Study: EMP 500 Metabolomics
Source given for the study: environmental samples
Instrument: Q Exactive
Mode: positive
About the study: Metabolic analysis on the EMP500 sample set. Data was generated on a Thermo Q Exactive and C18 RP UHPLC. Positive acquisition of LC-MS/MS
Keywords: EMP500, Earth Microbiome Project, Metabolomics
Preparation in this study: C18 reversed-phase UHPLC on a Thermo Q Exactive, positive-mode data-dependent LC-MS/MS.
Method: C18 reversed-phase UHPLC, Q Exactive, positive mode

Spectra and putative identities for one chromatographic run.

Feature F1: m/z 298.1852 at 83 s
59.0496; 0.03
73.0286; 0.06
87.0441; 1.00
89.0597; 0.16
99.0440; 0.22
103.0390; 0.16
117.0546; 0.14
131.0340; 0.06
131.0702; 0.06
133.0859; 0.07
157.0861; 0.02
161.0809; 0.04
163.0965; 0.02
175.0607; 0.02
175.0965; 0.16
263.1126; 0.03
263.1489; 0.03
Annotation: Ion C12H28NO7+, likely [M+NH4]+ of C12H24O7; structure open.
Ranked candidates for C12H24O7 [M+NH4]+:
  0.19 O=CCOCCOCCOCCOCCOCCO
  0.06 1,4,7,10,13,16-hexaoxacyclooctadecan-2-ol, OC1COCCOCCOCCOCCOCCO1
  0.75 other
Peak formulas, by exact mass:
  73.0286: C3H5O2+
  87.0441: C4H7O2+
  89.0597: C4H9O2+
  99.0440: C5H7O2+ (loss of C7H21NO5)
  103.0390: C4H7O3+ (loss of C8H21NO4)
  117.0546: C5H9O3+ (loss of C7H19NO4)
  131.0340: C5H7O4+ (loss of C7H21NO3)
  131.0702: C6H11O3+ (loss of C6H17NO4)
  161.0809: C7H13O4+ (loss of C5H15NO3)

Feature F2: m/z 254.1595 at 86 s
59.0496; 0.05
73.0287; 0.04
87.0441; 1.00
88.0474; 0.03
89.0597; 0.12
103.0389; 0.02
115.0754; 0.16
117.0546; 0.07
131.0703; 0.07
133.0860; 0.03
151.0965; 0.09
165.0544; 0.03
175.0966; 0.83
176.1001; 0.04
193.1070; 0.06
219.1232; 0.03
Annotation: Ion C10H24NO6+, likely [M+NH4]+ of C10H20O6; structure open.
Ranked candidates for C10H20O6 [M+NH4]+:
  0.25 O=CCOCCOCCOCCOCCO
  0.09 OCCOCCOCCOCC1OCCO1 (in silico)
  0.66 other
Peak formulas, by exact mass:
  59.0496: C3H7O+ (loss of C7H17NO5)
  73.0287: C3H5O2+ (loss of C7H19NO4)
  87.0441: C4H7O2+ (loss of C6H17NO4)
  89.0597: C4H9O2+ (loss of C6H15NO4)
  115.0754: C6H11O2+ (loss of C4H13NO4)
  117.0546: C5H9O3+ (loss of C5H15NO3)
  131.0703: C6H11O3+ (loss of C4H13NO3)
  151.0965: C6H15O4+ (loss of C4H9NO2)
  175.0966: C8H15O4+ (loss of C2H9NO2)
  193.1070: C8H17O5+ (loss of C2H7NO)

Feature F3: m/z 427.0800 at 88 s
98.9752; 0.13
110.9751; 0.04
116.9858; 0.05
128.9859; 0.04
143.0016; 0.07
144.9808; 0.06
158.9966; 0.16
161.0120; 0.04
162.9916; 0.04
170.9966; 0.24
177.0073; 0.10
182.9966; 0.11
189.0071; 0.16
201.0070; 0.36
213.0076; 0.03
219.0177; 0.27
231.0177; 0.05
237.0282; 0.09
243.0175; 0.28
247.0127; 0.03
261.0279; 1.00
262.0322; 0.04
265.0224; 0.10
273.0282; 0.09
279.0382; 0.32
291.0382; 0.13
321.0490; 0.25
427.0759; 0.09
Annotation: Not annotated.

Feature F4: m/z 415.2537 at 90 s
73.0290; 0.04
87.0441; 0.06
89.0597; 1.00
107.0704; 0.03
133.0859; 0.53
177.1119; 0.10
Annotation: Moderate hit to Nonaethylene glycol, OCCOCCOCCOCCOCCOCCOCCOCCOCCO; C18H38O10 as [M+H]+. The formula is firmer than the structure.
Peak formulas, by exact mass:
  87.0441: C4H7O2+
  89.0597: C4H9O2+
  107.0704: C4H11O3+
  177.1119: C8H17O4+

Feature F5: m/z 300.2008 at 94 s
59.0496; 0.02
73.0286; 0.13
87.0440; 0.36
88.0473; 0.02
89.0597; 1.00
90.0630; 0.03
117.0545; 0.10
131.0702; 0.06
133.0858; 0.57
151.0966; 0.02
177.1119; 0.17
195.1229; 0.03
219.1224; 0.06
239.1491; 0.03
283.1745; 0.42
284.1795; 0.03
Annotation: Hexaethylene glycol, OCCOCCOCCOCCOCCOCCO; C12H26O7, [M+NH4]+. No standard was run.
Ranked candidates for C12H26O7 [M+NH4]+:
  0.92 Hexaethylene glycol, OCCOCCOCCOCCOCCOCCO
  0.08 other
Peak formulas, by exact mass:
  73.0286: C3H5O2+
  87.0440: C4H7O2+
  89.0597: C4H9O2+ (piece *CCOCCO)
  117.0545: C5H9O3+ (loss of C7H21NO4)
  131.0702: C6H11O3+ (loss of C6H19NO4)
  219.1224: C10H19O5+ (loss of C2H11NO2)
  283.1745: C12H27O7+ (loss of NH3)

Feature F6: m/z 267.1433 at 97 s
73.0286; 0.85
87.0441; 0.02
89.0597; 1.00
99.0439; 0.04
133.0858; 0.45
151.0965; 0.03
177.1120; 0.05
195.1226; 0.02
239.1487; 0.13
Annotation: Ion C11H23O7+, likely [M+H]+ of C11H22O7; structure open. Class: Carboxylic acids and derivatives.
Ranked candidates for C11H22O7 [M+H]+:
  0.22 O=COCCOCCOCCOCCOCCO (in silico)
  0.78 other
Peak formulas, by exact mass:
  73.0286: C3H5O2+ (loss of C8H18O5)
  89.0597: C4H9O2+ (loss of C7H14O5)
  177.1120: C8H17O4+ (loss of C3H6O3)
  239.1487: C10H23O6+ (loss of CO)

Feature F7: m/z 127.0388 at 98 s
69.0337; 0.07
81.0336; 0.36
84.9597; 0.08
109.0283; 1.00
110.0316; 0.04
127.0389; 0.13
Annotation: Ion formula C6H7O3+; adduct and structure open.
Peak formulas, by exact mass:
  69.0337: C4H5O+ (loss of C2H2O2)
  81.0336: C5H5O+ (loss of CH2O2)
  109.0283: C6H5O2+ (loss of H2O)
  127.0389: C6H7O3+ (precursor)

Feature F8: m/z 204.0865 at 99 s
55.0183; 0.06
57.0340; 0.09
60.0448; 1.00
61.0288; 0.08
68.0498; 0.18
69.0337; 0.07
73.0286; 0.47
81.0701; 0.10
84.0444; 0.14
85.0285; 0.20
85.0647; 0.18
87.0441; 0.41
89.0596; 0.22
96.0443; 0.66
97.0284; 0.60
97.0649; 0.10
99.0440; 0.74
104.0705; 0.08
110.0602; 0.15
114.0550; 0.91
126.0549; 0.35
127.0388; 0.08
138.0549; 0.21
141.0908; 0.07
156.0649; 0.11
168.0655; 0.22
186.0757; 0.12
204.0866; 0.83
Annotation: Ion formula C8H14NO5+; adduct and structure open.
Peak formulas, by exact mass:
  55.0183: C3H3O+ (loss of C5H11NO4)
  57.0340: C3H5O+ (loss of C5H9NO4)
  60.0448: C2H6NO+ (loss of C6H8O4)
  61.0288: C2H5O2+ (loss of C6H9NO3)
  68.0498: C4H6N+ (loss of C4H8O5)
  69.0337: C4H5O+ (loss of C4H9NO4)
  73.0286: C3H5O2+ (loss of C5H9NO3)
  81.0701: C6H9+ (loss of C2H5NO5)
  84.0444: C4H6NO+ (loss of C4H8O4)
  85.0285: C4H5O2+ (loss of C4H9NO3)
  85.0647: C5H9O+ (loss of C3H5NO4)
  87.0441: C4H7O2+ (loss of C4H7NO3)
  89.0596: C4H9O2+ (loss of C4H5NO3)
  96.0443: C5H6NO+ (loss of C3H8O4)
  97.0284: C5H5O2+ (loss of C3H9NO3)
  97.0649: C6H9O+ (loss of C2H5NO4)
  99.0440: C5H7O2+ (loss of C3H7NO3)
  104.0705: C4H10NO2+ (loss of C4H4O3)
  110.0602: C6H8NO+ (loss of C2H6O4)
  114.0550: C5H8NO2+ (loss of C3H6O3)
  126.0549: C6H8NO2+ (loss of C2H6O3)
  127.0388: C6H7O3+ (loss of C2H7NO2)
  138.0549: C7H8NO2+ (loss of CH6O3)
  156.0649: C7H10NO3+ (loss of CH4O2)
  168.0655: C8H10NO3+ (loss of 2 H2O)
  186.0757: C8H12NO4+ (loss of H2O)
  204.0866: C8H14NO5+ (precursor)

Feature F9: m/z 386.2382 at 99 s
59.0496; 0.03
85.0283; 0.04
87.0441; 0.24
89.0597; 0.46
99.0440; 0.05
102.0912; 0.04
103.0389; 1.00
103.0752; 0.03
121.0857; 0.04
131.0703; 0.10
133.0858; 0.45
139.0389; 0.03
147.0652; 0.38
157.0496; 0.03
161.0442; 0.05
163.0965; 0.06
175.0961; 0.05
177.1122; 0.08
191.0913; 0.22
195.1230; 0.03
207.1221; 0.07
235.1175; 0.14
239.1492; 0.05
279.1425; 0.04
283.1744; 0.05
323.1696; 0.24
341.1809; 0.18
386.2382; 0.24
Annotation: Ion C16H36NO9+, likely [M+NH4]+ of C16H32O9; structure open.
Ranked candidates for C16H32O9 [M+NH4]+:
  0.14 CCOC(=O)COCCOCCOCCOCCOCCOCCO
  0.86 other
Peak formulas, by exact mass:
  87.0441: C4H7O2+
  89.0597: C4H9O2+
  99.0440: C5H7O2+
  103.0389: C4H7O3+
  121.0857: C5H13O3+
  131.0703: C6H11O3+
  147.0652: C6H11O4+
  161.0442: C6H9O5+
  163.0965: C7H15O4+
  175.0961: C8H15O4+
  177.1122: C8H17O4+
  191.0913: C8H15O5+ (loss of C8H21NO4)
  207.1221: C9H19O5+ (loss of C7H17NO4)
  239.1492: C10H23O6+ (loss of C6H13NO3)
  283.1744: C12H27O7+ (loss of C4H9NO2)
  323.1696: C14H27O8+ (loss of C2H9NO)
  341.1809: C14H29O9+ (loss of C2H7N)
  386.2382: C16H36NO9+ (precursor)

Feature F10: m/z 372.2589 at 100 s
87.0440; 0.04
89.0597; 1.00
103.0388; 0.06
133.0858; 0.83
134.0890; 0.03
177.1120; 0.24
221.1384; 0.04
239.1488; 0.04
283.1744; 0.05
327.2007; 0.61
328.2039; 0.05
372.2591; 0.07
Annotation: Ion C16H38NO8+, likely [M+NH4]+ of C16H34O8; structure open.
Ranked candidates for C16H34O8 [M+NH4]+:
  0.20 CCOCCOCCOCCOCCOCCOCCOCCO
  0.80 other
Peak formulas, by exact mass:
  89.0597: C4H9O2+
  103.0388: C4H7O3+
  177.1120: C8H17O4+ (loss of C8H21NO4)
  239.1488: C10H23O6+ (loss of C6H15NO2)
  283.1744: C12H27O7+ (loss of C4H11NO)
  327.2007: C14H31O8+ (loss of C2H7N)
  372.2591: C16H38NO8+ (precursor)

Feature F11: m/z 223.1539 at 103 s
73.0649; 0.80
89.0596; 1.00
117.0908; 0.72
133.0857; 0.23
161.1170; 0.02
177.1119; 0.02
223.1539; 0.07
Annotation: Ion formula C10H23O5+; adduct and structure open.
Peak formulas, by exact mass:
  73.0649: C4H9O+ (loss of C6H14O4)
  89.0596: C4H9O2+ (loss of C6H14O3)
  117.0908: C6H13O2+ (loss of C4H10O3)
  223.1539: C10H23O5+ (precursor)

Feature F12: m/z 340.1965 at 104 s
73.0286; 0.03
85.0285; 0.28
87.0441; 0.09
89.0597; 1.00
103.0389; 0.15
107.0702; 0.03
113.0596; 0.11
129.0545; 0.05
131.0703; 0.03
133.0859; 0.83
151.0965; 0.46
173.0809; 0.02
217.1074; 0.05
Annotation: Ion C14H30NO8+, likely [M+NH4]+ of C14H26O8; structure open.
Peak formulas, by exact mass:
  85.0285: C4H5O2+
  87.0441: C4H7O2+
  89.0597: C4H9O2+
  103.0389: C4H7O3+
  113.0596: C6H9O2+
  129.0545: C6H9O3+
  151.0965: C6H15O4+ (loss of C8H15NO4)

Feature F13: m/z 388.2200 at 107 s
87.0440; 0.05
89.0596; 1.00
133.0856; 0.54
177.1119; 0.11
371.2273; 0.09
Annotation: Unknown.

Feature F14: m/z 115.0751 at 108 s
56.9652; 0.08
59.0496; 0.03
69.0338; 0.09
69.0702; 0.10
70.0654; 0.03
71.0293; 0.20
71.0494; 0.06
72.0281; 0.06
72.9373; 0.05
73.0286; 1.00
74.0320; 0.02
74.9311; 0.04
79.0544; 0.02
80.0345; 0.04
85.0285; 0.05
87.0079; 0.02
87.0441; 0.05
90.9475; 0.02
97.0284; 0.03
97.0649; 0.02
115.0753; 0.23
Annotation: Ion formula C6H11O2+; adduct and structure open. Possibly formed in the source.
Peak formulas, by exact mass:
  69.0338: C4H5O+ (loss of C2H6O)
  69.0702: C5H9+ (loss of CH2O2)
  71.0494: C4H7O+ (loss of C2H4O)
  73.0286: C3H5O2+ (loss of C3H6)
  85.0285: C4H5O2+ (loss of C2H6)
  87.0441: C4H7O2+ (loss of C2H4)
  115.0753: C6H11O2+ (precursor)

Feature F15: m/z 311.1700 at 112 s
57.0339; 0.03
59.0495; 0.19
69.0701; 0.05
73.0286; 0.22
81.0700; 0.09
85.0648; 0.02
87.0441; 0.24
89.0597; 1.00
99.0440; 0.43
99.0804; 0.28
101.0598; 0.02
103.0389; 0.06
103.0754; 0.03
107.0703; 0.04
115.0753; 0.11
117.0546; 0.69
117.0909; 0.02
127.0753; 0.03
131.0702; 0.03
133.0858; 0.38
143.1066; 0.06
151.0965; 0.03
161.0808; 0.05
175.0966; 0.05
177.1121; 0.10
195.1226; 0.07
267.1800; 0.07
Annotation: Ion C13H27O8+, likely [M+H]+ of C13H26O8; structure open.
Ranked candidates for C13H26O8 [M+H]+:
  0.19 O=COCCOCCOCCOCCOCCOCCO
  0.81 other
Peak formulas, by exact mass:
  59.0495: C3H7O+
  69.0701: C5H9+
  73.0286: C3H5O2+
  81.0700: C6H9+
  87.0441: C4H7O2+
  89.0597: C4H9O2+
  99.0440: C5H7O2+
  99.0804: C6H11O+
  103.0389: C4H7O3+
  107.0703: C4H11O3+
  115.0753: C6H11O2+ (loss of C7H16O6)
  117.0546: C5H9O3+ (loss of C8H18O5)
  143.1066: C8H15O2+ (loss of C5H12O6)
  161.0808: C7H13O4+ (loss of C6H14O4)
  175.0966: C8H15O4+ (loss of C5H12O4)
  177.1121: C8H17O4+ (loss of C5H10O4)
  195.1226: C8H19O5+ (loss of C5H8O3)
  267.1800: C12H27O6+ (loss of CO2)

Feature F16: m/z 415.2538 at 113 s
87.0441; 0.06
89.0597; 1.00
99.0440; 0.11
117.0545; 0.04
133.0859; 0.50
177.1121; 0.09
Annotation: Level 3: C18H38O10 | [M+H]+ | Nonaethylene glycol or isomer | C(COCCOCCOCCOCCOCCOCCOCCO)OCCO.
Peak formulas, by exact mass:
  87.0441: C4H7O2+
  89.0597: C4H9O2+
  177.1121: C8H17O4+

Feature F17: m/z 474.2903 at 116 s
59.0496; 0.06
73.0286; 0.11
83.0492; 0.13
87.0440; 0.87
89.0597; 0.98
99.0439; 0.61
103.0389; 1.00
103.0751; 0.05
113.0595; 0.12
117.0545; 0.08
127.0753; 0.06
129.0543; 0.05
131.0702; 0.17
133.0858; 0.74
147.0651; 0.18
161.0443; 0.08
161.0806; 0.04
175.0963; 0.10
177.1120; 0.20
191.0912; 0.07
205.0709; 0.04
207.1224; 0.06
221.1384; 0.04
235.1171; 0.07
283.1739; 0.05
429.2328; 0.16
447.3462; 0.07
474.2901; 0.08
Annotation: Ion C20H44NO11+, likely [M+NH4]+ of C20H40O11; structure open.
Ranked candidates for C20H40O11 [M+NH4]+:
  0.19 CCOC(=O)COCCOCCOCCOCCOCCOCCOCCOCCO (in silico)
  0.81 other
Peak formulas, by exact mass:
  59.0496: C3H7O+
  73.0286: C3H5O2+
  83.0492: C5H7O+
  87.0440: C4H7O2+
  89.0597: C4H9O2+
  99.0439: C5H7O2+
  103.0389: C4H7O3+
  103.0751: C5H11O2+
  113.0595: C6H9O2+
  117.0545: C5H9O3+
  127.0753: C7H11O2+
  129.0543: C6H9O3+
  131.0702: C6H11O3+
  147.0651: C6H11O4+
  161.0443: C6H9O5+
  161.0806: C7H13O4+
  175.0963: C8H15O4+
  177.1120: C8H17O4+
  191.0912: C8H15O5+
  205.0709: C8H13O6+
  207.1224: C9H19O5+
  235.1171: C10H19O6+
  283.1739: C12H27O7+ (loss of C8H17NO4)
  429.2328: C18H37O11+ (loss of C2H7N)
  474.2901: C20H44NO11+ (precursor)

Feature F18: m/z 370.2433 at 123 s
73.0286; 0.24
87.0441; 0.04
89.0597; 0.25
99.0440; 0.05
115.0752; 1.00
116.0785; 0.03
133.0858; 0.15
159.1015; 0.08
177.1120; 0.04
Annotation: Ion C16H36NO8+, likely [M+NH4]+ of C16H32O8; structure open.
Peak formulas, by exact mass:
  73.0286: C3H5O2+
  87.0441: C4H7O2+
  89.0597: C4H9O2+
  99.0440: C5H7O2+
  115.0752: C6H11O2+
  159.1015: C8H15O3+

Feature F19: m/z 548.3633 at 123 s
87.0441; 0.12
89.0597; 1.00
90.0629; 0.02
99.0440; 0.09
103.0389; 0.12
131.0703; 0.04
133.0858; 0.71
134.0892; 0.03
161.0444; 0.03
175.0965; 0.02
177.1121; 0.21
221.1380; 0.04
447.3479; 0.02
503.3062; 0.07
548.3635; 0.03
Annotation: Ion C24H54NO12+, likely [M+NH4]+ of C24H50O12; structure open.
Ranked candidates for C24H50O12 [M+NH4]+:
  0.13 CCOCCOCCOCCOCCOCCOCCOCCOCCOCCOCCOCCO (in silico)
  0.87 other
Peak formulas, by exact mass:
  87.0441: C4H7O2+
  89.0597: C4H9O2+
  99.0440: C5H7O2+
  103.0389: C4H7O3+
  131.0703: C6H11O3+
  177.1121: C8H17O4+
  503.3062: C22H47O12+ (loss of C2H7N)
  548.3635: C24H54NO12+ (precursor)

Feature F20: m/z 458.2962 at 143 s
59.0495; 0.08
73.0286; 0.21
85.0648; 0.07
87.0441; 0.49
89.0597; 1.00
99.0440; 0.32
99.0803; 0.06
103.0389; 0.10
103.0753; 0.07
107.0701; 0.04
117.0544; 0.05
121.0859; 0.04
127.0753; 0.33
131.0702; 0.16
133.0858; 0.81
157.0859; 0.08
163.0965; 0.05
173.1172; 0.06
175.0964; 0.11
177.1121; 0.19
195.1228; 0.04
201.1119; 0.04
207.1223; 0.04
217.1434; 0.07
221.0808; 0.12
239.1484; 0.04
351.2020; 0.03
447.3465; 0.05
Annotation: Ion C20H44NO10+, likely [M+NH4]+ of C20H40O10; structure open.
Peak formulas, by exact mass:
  59.0495: C3H7O+
  73.0286: C3H5O2+
  85.0648: C5H9O+
  87.0441: C4H7O2+
  89.0597: C4H9O2+
  99.0440: C5H7O2+
  99.0803: C6H11O+
  103.0389: C4H7O3+
  103.0753: C5H11O2+
  107.0701: C4H11O3+
  117.0544: C5H9O3+
  127.0753: C7H11O2+
  131.0702: C6H11O3+
  157.0859: C8H13O3+
  163.0965: C7H15O4+
  173.1172: C9H17O3+
  175.0964: C8H15O4+
  177.1121: C8H17O4+
  217.1434: C11H21O4+
  221.0808: C12H13O4+

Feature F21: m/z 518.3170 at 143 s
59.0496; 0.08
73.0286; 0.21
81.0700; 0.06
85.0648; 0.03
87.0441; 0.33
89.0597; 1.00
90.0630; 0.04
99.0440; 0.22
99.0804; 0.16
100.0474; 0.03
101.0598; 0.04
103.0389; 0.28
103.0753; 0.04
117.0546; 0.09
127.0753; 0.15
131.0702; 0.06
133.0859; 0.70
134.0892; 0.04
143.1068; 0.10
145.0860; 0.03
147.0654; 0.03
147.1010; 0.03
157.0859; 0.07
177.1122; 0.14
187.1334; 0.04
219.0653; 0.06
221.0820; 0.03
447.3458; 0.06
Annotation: Ion C22H48NO12+, likely [M+NH4]+ of C22H44O12; structure open.
Peak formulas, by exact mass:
  59.0496: C3H7O+
  73.0286: C3H5O2+
  81.0700: C6H9+
  87.0441: C4H7O2+
  89.0597: C4H9O2+
  99.0440: C5H7O2+
  99.0804: C6H11O+
  101.0598: C5H9O2+
  103.0389: C4H7O3+
  103.0753: C5H11O2+
  117.0546: C5H9O3+
  127.0753: C7H11O2+
  131.0702: C6H11O3+
  143.1068: C8H15O2+
  157.0859: C8H13O3+
  177.1122: C8H17O4+
  219.0653: C12H11O4+

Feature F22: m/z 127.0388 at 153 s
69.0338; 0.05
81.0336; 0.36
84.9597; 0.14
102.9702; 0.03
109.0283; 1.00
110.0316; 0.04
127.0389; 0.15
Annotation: Ion formula C6H7O3+; adduct and structure open.
Peak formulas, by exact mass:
  69.0338: C4H5O+ (loss of C2H2O2)
  81.0336: C5H5O+ (loss of CH2O2)
  109.0283: C6H5O2+ (loss of H2O)
  127.0389: C6H7O3+ (precursor)
